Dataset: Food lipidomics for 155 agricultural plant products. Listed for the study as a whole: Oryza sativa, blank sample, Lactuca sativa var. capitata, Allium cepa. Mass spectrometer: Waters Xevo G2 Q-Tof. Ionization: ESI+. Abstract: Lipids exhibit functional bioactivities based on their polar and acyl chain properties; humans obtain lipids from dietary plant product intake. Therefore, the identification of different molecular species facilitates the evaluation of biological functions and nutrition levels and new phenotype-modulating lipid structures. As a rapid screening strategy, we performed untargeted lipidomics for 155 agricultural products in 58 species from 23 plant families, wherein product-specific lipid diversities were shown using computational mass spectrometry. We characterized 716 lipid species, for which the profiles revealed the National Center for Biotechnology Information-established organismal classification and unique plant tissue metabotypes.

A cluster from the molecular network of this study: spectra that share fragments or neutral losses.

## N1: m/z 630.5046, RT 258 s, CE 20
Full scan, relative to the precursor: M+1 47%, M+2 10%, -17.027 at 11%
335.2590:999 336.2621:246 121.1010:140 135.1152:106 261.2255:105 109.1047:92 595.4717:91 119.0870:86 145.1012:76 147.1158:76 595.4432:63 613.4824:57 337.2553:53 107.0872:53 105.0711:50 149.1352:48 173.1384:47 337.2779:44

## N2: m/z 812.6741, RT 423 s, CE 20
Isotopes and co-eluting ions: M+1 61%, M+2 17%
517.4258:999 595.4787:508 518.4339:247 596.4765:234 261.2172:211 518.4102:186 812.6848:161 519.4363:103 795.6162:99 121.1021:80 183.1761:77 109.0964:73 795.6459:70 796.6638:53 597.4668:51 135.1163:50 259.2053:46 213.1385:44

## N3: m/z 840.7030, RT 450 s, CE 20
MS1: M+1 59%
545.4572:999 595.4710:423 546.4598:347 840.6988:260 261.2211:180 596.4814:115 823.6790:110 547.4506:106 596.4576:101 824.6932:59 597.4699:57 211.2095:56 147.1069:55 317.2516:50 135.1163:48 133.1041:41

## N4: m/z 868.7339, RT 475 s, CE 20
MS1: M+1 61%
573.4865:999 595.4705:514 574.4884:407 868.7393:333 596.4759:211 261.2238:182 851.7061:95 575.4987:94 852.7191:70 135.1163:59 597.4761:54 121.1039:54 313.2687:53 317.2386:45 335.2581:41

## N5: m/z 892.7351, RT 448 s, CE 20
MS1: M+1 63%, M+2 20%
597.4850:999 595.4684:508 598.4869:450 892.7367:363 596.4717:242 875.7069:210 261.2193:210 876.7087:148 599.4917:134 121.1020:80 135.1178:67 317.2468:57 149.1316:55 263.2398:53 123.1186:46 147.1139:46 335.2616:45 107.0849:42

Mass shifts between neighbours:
N5 - N3: 52.0321 (+C4H4)
N3 - N2: 28.0289 (+C2H4)
N5 - N4: 24.0012 (+C2)
N5 - N1: 262.2305 (+C18H30O)

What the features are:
N3: Fragment formulas: 823.6790 C53H91O6+, 595.4710 C39H63O4+, 545.4572 C35H61O4+, 261.2211 C18H29O+. [M+NH4]+ of TG 50:6, C53H90O6 (rule-based lipid annotation).
N5: Level 3: TG 54:8 | C57H94O6 | [M+NH4]+. Only the total of carbons and double bonds is known.
N2: Peaks explained: 795.6459 C51H87O6+, 517.4258 C33H57O4+, 121.1021 C9H13+. The ion is C51H90NO6+. (p = 0.99)
N4: [M+NH4]+ of TG 52:6, C55H94O6 (rule-based lipid annotation).
N1: Fragments are those of a diacylglycerol. Mass fits DG 18:3_18:3, C39H64O5, as [M+NH4]+.
